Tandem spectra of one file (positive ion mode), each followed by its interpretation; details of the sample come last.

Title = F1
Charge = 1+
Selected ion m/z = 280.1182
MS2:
67.0544 <52> [C5H7+]
69.0700 <16> [C5H9+]
81.0700 <88> [C6H9+ (loss of C8H9NO5)]
83.0855 <15> [C6H11+ (loss of C8H7NO5)]
93.0700 <17> [C7H9+ (loss of C7H9NO5)]
95.0856 <76> [C7H11+ (loss of C7H7NO5)]
102.0551 <20> [C4H8NO2+ (loss of C10H10O3)]
105.0700 <39> [C8H9+ (loss of C6H9NO5)]
107.0856 <16> [C8H11+ (loss of C6H7NO5)]
109.1012 <45> [C8H13+ (loss of C6H5NO5)]
115.0543 <14> [C9H7+ (loss of C5H11NO5)]
121.0648 <25> [C8H9O+ (loss of C6H9NO4)]
122.0682 <14>
123.1170 <26> [C9H15+ (loss of C5H3NO5)]
131.0492 <17> [C9H7O+ (loss of C5H11NO4)]
131.0857 <24> [C10H11+ (loss of C4H7NO5)]
133.0649 <46> [C9H9O+ (loss of C5H9NO4)]
135.0805 <15> [C9H11O+ (loss of C5H7NO4)]
137.1328 <15>
148.0393 <21> [C8H6NO2+ (loss of C6H12O3)]
149.0235 <34> [C8H5O3+ (loss of C6H13NO2)]
149.0600 <18> [C9H9O2+ (loss of C5H9NO3)]
151.0754 <36> [C9H11O2+ (loss of C5H7NO3)]
159.0804 <25> [C11H11O+ (loss of C3H7NO4)]
161.0598 <79> [C10H9O2+ (loss of C4H9NO3)]
161.0958 <18> [C11H13O+ (loss of C3H5NO4)]
176.0707 <33> [C10H10NO2+ (loss of C4H8O3)]
177.0547 <20> [C10H9O3+ (loss of C4H9NO2)]
179.0704 <100> [C10H11O3+ (loss of C4H7NO2)]
187.0759 <28> [C12H11O2+ (loss of C2H7NO3)]
189.0916 <17> [C12H13O2+ (loss of C2H5NO3)]
192.0656 <24> [C10H10NO3+ (loss of C4H8O2)]
202.0865 <22> [C12H12NO2+ (loss of C2H6O3)]
205.0863 <30> [C12H13O3+ (loss of C2H5NO2)]
208.0970 <47> [C11H14NO3+ (loss of C3H4O2)]
280.1198 <39> [C14H18NO5+ precursor]
Tentative composition C14H18NO5+. Retention time: 8.8 min.

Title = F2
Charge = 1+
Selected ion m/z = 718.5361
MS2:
55.0546 <6> [C4H7+]
57.0702 <20> [C4H9+]
67.0544 <12> [C5H7+]
69.0700 <15> [C5H9+]
71.0856 <18> [C5H11+]
81.0699 <19> [C6H9+]
83.0856 <19> [C6H11+]
85.1012 <11> [C6H13+]
93.0699 <4> [C7H9+]
95.0856 <25> [C7H11+]
97.1012 <10> [C7H13+]
107.0856 <4> [C8H11+]
109.1012 <14> [C8H13+]
111.1168 <5> [C8H15+]
121.1012 <7> [C9H13+]
123.1168 <7> [C9H15+]
135.1168 <7> [C10H15+]
237.1119 <7> [C13H17O4+]
239.2365 <5> [C16H31O+]
265.2532 <6> [C18H33O+]
282.2791 <15> [C18H36NO+]
283.2835 <3>
297.1333 <6>
306.2789 <15> [C20H36NO+]
307.2824 <17>
308.2947 <72> [C20H38NO+]
309.2991 <7>
313.2737 <12> [C19H37O3+]
314.2774 <4>
339.2888 <4>
437.2292 <3>
577.5189 <100> [C37H69O4+ (loss of C2H8NO4P)]
578.5226 <23>
PE 34:1, C39H76NO8P, [M+H]+; phosphatidylethanolamine by its class-specific fragments. Retention time: 8.8 min.

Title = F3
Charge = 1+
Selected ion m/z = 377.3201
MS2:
57.0702 <25> [C4H9+]
67.0543 <6> [C5H7+]
69.0700 <100> [C5H9+]
70.0735 <5>
81.0700 <20> [C6H9+]
83.0856 <30> [C6H11+]
95.0856 <9> [C7H11+]
102.0915 <8>
107.0858 <6> [C8H11+]
109.1012 <9> [C8H13+]
121.1011 <5> [C9H13+]
123.1170 <8> [C9H15+]
125.1326 <14> [C9H17+]
155.0857 <6> [C12H11+]
157.1013 <21> [C12H13+]
159.1168 <11> [C12H15+]
171.1170 <6> [C13H15+]
183.1170 <10> [C14H15+ (loss of C14H26)]
197.1325 <8> [C15H17+ (loss of C13H24)]
199.1483 <7> [C15H19+ (loss of C13H22)]
209.1327 <5> [C16H17+ (loss of C12H24)]
211.1481 <7> [C16H19+ (loss of C12H22)]
213.1642 <5> [C16H21+ (loss of C12H20)]
223.1487 <6> [C17H19+ (loss of C11H22)]
225.1635 <5> [C17H21+ (loss of C11H20)]
250.1674 <5>
251.1793 <20> [C19H23+ (loss of C9H18)]
252.1861 <10>
253.1948 <12> [C19H25+ (loss of C9H16)]
259.1479 <5>
279.1743 <5>
293.2265 <10> [C22H29+ (loss of C6H12)]
317.1898 <5>
331.2057 <18>
359.2006 <9>
377.3202 <87> [C28H41+ precursor]
The ion is C28H41+. Retention time: 8.8 min.

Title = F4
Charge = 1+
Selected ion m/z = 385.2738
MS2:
81.0699 <23> [C6H9+]
93.0699 <16> [C7H9+]
95.0855 <34> [C7H11+]
105.0700 <12> [C8H9+]
107.0855 <24> [C8H11+]
109.1012 <19> [C8H13+]
119.0856 <22> [C9H11+]
121.1012 <23> [C9H13+]
123.1169 <12> [C9H15+]
133.1013 <15> [C10H13+]
135.1169 <25> [C10H15+]
145.1011 <10> [C11H13+]
147.1169 <20> [C11H15+]
149.1325 <17> [C11H17+]
151.0754 <10> [C9H11O2+]
159.1170 <13> [C12H15+]
161.1325 <12> [C12H17+]
163.1481 <12> [C12H19+]
170.1176 <26>
173.1325 <26> [C13H17+]
175.1481 <11> [C13H19+]
185.1325 <14> [C14H17+]
187.1482 <10> [C14H19+ (loss of C11H18O3)]
189.1638 <11> [C14H21+ (loss of C11H16O3)]
196.1334 <16>
199.1482 <12> [C15H19+ (loss of C10H18O3)]
201.1638 <15> [C15H21+ (loss of C10H16O3)]
213.1275 <12> [C15H17O+ (loss of C10H20O2)]
214.1075 <55>
215.1794 <18> [C16H23+ (loss of C9H14O3)]
231.1381 <20> [C15H19O2+ (loss of C10H18O)]
321.2571 <10> [C24H33+ (loss of CH2O2 + H2O)]
349.2524 <23> [C25H33O+ (loss of 2 H2O)]
367.2629 <63> [C25H35O2+ (loss of H2O)]
368.2595 <43>
385.2729 <100> [C25H37O3+ precursor]
The ion is C25H37O3+. Retention time: 8.8 min.

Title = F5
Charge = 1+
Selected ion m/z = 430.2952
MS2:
69.0700 <4> [C5H9+]
105.0699 <4> [C8H9+]
119.0856 <4> [C9H11+]
145.1012 <3> [C11H13+]
161.1326 <10> [C12H17+]
163.1483 <6> [C12H19+]
170.1176 <29> [C9H16NO2+]
182.1177 <25> [C10H16NO2+]
196.0967 <7> [C10H14NO3+]
196.1335 <6> [C11H18NO2+]
213.1637 <5> [C16H21+]
214.1075 <100> [C10H16NO4+]
215.1110 <6>
217.1951 <4> [C16H25+]
224.1646 <4> [C13H22NO2+]
225.1640 <6> [C17H21+]
231.1742 <4> [C16H23O+ (loss of C10H17NO3)]
243.1745 <5> [C17H23O+ (loss of C9H17NO3)]
261.1854 <3> [C17H25O2+ (loss of C9H15NO2)]
316.2268 <7> [C20H30NO2+ (loss of C6H10O2)]
340.2271 <12> [C22H30NO2+ (loss of C4H10O2)]
355.2139 <4>
358.2377 <13> [C22H32NO3+ (loss of C4H8O)]
384.2896 <5> [C25H38NO2+ (loss of CH2O2)]
388.2843 <6> [C24H38NO3+ (loss of C2H2O)]
394.2740 <18> [C26H36NO2+ (loss of 2 H2O)]
412.2846 <83> [C26H38NO3+ (loss of H2O)]
413.2879 <14>
430.2949 <14> [C26H40NO4+ precursor]
[M+H]+ of C26H39NO4; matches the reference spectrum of CCC(C)c1c(O)c(C(=O)C2C3C(C)CC(C)CC3C=CC2C2(C)OC2C)c(O)n1C. Retention time: 8.9 min.

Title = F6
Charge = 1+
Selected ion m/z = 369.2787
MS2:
69.0700 <13> [C5H9+]
81.0700 <20> [C6H9+]
83.0855 <10> [C6H11+]
93.0701 <17> [C7H9+]
95.0856 <39> [C7H11+]
107.0856 <27> [C8H11+]
109.1013 <40> [C8H13+]
119.0857 <24> [C9H11+]
121.1013 <21> [C9H13+]
123.1169 <18> [C9H15+]
133.1012 <24> [C10H13+]
135.1168 <19> [C10H15+]
137.1328 <10> [C10H17+]
145.1013 <17> [C11H13+]
147.1168 <25> [C11H15+]
149.1324 <16> [C11H17+]
159.1169 <19> [C12H15+]
161.1325 <21> [C12H17+]
163.1483 <14> [C12H19+]
173.1326 <23> [C13H17+ (loss of C12H20O2)]
175.1484 <16> [C13H19+ (loss of C12H18O2)]
185.1326 <12> [C14H17+ (loss of C11H20O2)]
187.1483 <27> [C14H19+ (loss of C11H18O2)]
199.1484 <12> [C15H19+ (loss of C10H18O2)]
201.1640 <12> [C15H21+ (loss of C10H16O2)]
213.1640 <10> [C16H21+ (loss of C9H16O2)]
215.1794 <17> [C16H23+ (loss of C9H14O2)]
227.1795 <15> [C17H23+ (loss of C8H14O2)]
229.1950 <17> [C17H25+ (loss of C8H12O2)]
245.1536 <10> [C16H21O2+ (loss of C9H16)]
255.2104 <10> [C19H27+ (loss of C6H10O2)]
269.2266 <15> [C20H29+ (loss of C5H8O2)]
270.2343 <24> [C20H30+•]
323.2731 <13> [C24H35+ (loss of CH2O2)]
351.2684 <10> [C25H35O+ (loss of H2O)]
369.2781 <100> [C25H37O2+ precursor]
The ion is C25H37O2+. Retention time: 8.9 min.

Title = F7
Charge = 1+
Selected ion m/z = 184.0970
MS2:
81.0699 <3> [C6H9+ (loss of C3H5NO3)]
83.0492 <2> [C5H7O+ (loss of C4H7NO2)]
93.0700 <2> [C7H9+ (loss of C2H5NO3)]
97.0649 <3> [C6H9O+ (loss of C3H5NO2)]
111.0805 <2> [C7H11O+ (loss of C2H3NO2)]
114.9563 <3>
115.9642 <3>
116.9719 <3>
117.9798 <5>
118.9676 <2>
120.9650 <2>
121.0649 <3> [C8H9O+ (loss of CH5NO2)]
121.1012 <3>
124.0759 <2> [C7H10NO+ (loss of C2H4O2)]
125.0234 <2> [C6H5O3+ (loss of C3H9N)]
125.0598 <25> [C7H9O2+ (loss of C2H5NO)]
132.9669 <4>
139.0755 <34> [C8H11O2+ (loss of CH3NO)]
139.9880 <3>
140.0791 <2>
140.9958 <3>
141.0548 <3> [C7H9O3+ (loss of C2H5N)]
141.9835 <5>
142.0499 <7> [C6H8NO3+ (loss of C3H6)]
142.0864 <5> [C7H12NO2+ (loss of C2H2O)]
143.0341 <3>
143.9810 <2>
155.9831 <2>
156.9904 <2>
157.0861 <5> [C8H13O3+ (loss of HCN)]
161.9697 <3>
165.0909 <2>
166.0861 <9> [C9H12NO2+ (loss of H2O)]
167.0703 <20> [C9H11O3+ (loss of NH3)]
167.1062 <2>
184.0969 <100> [C9H14NO3+ precursor]
The ion is C9H14NO3+. Retention time: 8.9 min.
Chance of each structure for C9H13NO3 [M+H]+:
3-Aipta, CC(=O)C1=C(O)C(C(C)C)NC1=O, p=0.10
none of these, p=0.90

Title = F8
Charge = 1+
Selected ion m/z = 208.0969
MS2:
55.0546 <3> [C4H7+ (loss of C7H7NO3)]
73.0649 <8> [C4H9O+ (loss of C7H5NO2)]
93.0701 <4> [C7H9+ (loss of C4H5NO3)]
101.0598 <6> [C5H9O2+ (loss of C6H5NO)]
105.0700 <4> [C8H9+ (loss of C3H5NO3)]
107.0855 <3> [C8H11+ (loss of C3H3NO3)]
108.0444 <11> [C6H6NO+ (loss of C5H8O2)]
117.9598 <7>
120.0809 <17> [C8H10N+ (loss of C3H4O3)]
121.1015 <4> [C9H13+ (loss of C2HNO3)]
122.0604 <3> [C7H8NO+ (loss of C4H6O2)]
130.0652 <6> [C9H8N+ (loss of C2H6O3)]
131.0492 <4> [C9H7O+ (loss of C2H7NO2)]
133.0523 <4>
133.0649 <6> [C9H9O+ (loss of C2H5NO2)]
135.0443 <6> [C8H7O2+ (loss of C3H7NO)]
135.9700 <3>
148.0394 <32> [C8H6NO2+ (loss of C3H8O)]
148.0757 <19> [C9H10NO+ (loss of C2H4O2)]
149.0598 <5> [C9H9O2+ (loss of C2H5NO)]
151.0391 <11> [C8H7O3+ (loss of C3H7N)]
158.0601 <10> [C10H8NO+ (loss of CH6O2)]
158.9861 <4>
159.0442 <3> [C10H7O2+ (loss of CH7NO)]
161.0470 <4>
161.0598 <5> [C10H9O2+ (loss of CH5NO)]
162.0908 <4> [C10H12NO+ (loss of CH2O2)]
165.0914 <4> [C10H13O2+ (loss of HNCO)]
166.0860 <6> [C9H12NO2+ (loss of C2H2O)]
167.0702 <10> [C9H11O3+ (loss of C2H3N)]
167.1067 <19>
176.0707 <46> [C10H10NO2+ (loss of CH4O)]
177.0884 <6>
180.1021 <7> [C10H14NO2+ (loss of CO)]
191.0696 <5> [C11H11O3+ (loss of NH3)]
208.0969 <100> [C11H14NO3+ precursor]
The ion is C11H14NO3+. Retention time: 8.9 min.

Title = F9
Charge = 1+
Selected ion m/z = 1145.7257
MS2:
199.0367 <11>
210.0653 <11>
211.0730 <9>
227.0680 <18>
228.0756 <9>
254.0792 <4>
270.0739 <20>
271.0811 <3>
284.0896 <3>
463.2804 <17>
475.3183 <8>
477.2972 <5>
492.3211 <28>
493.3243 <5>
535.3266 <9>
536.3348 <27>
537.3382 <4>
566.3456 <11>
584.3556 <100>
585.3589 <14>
Not annotated. Retention time: 8.9 min.

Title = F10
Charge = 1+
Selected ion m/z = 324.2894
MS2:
55.0546 <4>
57.0702 <6> [C4H9+]
62.0603 <100> [C2H8NO+]
67.0544 <7> [C5H7+]
69.0701 <10> [C5H9+]
71.0857 <5> [C5H11+]
81.0700 <13> [C6H9+]
83.0856 <9> [C6H11+]
85.1012 <3>
93.0700 <4>
95.0856 <13> [C7H11+]
97.0649 <6> [C6H9O+]
97.1013 <7> [C7H13+]
107.0859 <4> [C8H11+]
109.1013 <9> [C8H13+]
121.1011 <5> [C9H13+]
123.1166 <4>
133.1014 <4>
135.1169 <5> [C10H15+ (loss of C10H23NO2)]
149.1329 <3>
215.1798 <3>
265.2536 <3>
284.2950 <59>
306.2804 <4>
307.2661 <3>
324.2893 <21> [C20H38NO2+ precursor]
Fragments are those of a N-acylethanolamine. Mass fits NAE 18:2, C20H37NO2, as [M+H]+. Retention time: 8.9 min.

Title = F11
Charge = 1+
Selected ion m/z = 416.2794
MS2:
58.0655 <60> [C3H8N+]
95.0856 <8> [C7H11+]
109.1011 <7> [C8H13+]
115.0867 <8>
119.0857 <32> [C9H11+]
134.0966 <26> [C9H12N+]
143.0815 <12>
145.1012 <7> [C11H13+]
156.1021 <26> [C8H14NO2+]
161.1325 <15> [C12H17+]
163.1482 <9> [C12H19+]
168.1021 <22> [C9H14NO2+]
170.1179 <14> [C9H16NO2+]
171.1199 <9>
171.1494 <14>
182.1175 <10> [C10H16NO2+]
189.1030 <8>
199.1449 <11>
200.0920 <87> [C9H14NO4+]
214.1077 <36> [C10H16NO4+]
215.1110 <17>
238.1556 <9>
256.1828 <10> [C18H24O+•]
302.1492 <8>
302.2101 <7>
304.1653 <8>
312.1707 <27>
313.1741 <11>
326.2113 <12> [C21H28NO2+ (loss of C4H10O2)]
344.2220 <17> [C21H30NO3+ (loss of C4H8O)]
374.2676 <8> [C23H36NO3+ (loss of C2H2O)]
380.2592 <20> [C25H34NO2+ (loss of 2 H2O)]
397.2928 <18>
398.2687 <100> [C25H36NO3+ (loss of H2O)]
399.2724 <23>
416.2777 <16> [C25H38NO4+ precursor]
Ion C25H38NO4+, likely [M+H]+ of C25H37NO4; structure open. Retention time: 8.9 min.
Chance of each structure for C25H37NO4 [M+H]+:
CC1CC(C)C2C(C=CC(C3(C)OC3C)C2C(=O)C2=C(O)C(C(C)C)N(C)C2=O)C1, p=0.27
none of these, p=0.73

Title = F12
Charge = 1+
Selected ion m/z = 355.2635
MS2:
67.0544 <11> [C5H7+]
69.0700 <12> [C5H9+]
81.0700 <26> [C6H9+]
93.0700 <17> [C7H9+]
95.0856 <46> [C7H11+]
105.0700 <13> [C8H9+]
107.0856 <25> [C8H11+]
109.1013 <33> [C8H13+]
119.0857 <26> [C9H11+]
121.1013 <22> [C9H13+]
123.1169 <13> [C9H15+]
133.1013 <17> [C10H13+]
135.1170 <15> [C10H15+]
145.1013 <33> [C11H13+]
147.1169 <25> [C11H15+]
149.1326 <17> [C11H17+]
157.1012 <10> [C12H13+ (loss of C12H22O2)]
159.1169 <19> [C12H15+ (loss of C12H20O2)]
161.1326 <16> [C12H17+ (loss of C12H18O2)]
163.1483 <17> [C12H19+ (loss of C12H16O2)]
171.1168 <10> [C13H15+ (loss of C11H20O2)]
173.1326 <19> [C13H17+ (loss of C11H18O2)]
175.1482 <14> [C13H19+ (loss of C11H16O2)]
185.1325 <12> [C14H17+ (loss of C10H18O2)]
187.1483 <24> [C14H19+ (loss of C10H16O2)]
199.1485 <10> [C15H19+ (loss of C9H16O2)]
201.1640 <11> [C15H21+ (loss of C9H14O2)]
213.1638 <10> [C16H21+ (loss of C8H14O2)]
215.1795 <20> [C16H23+ (loss of C8H12O2)]
227.1796 <12> [C17H23+ (loss of C7H12O2)]
231.1384 <11> [C15H19O2+ (loss of C9H16)]
255.2110 <20> [C19H27+ (loss of C5H8O2)]
256.2185 <16> [C19H28+•]
308.9001 <23>
309.2577 <10> [C23H33+ (loss of CH2O2)]
355.2625 <100> [C24H35O2+ precursor]
The ion is C24H35O2+. Retention time: 8.9 min.

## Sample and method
Organism or sample type: Alternaria
Acquired on: Q Exactive
Preparation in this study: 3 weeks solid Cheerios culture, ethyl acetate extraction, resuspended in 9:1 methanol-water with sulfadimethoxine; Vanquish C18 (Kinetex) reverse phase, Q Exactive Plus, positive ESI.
Material: fungal culture extract
Extract: ethyl acetate
Method: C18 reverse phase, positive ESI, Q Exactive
Time: 3 weeks
Title: Chemical and Genetic Fungal Diversity
Keywords: LCMS, ALTERNARIA
MassIVE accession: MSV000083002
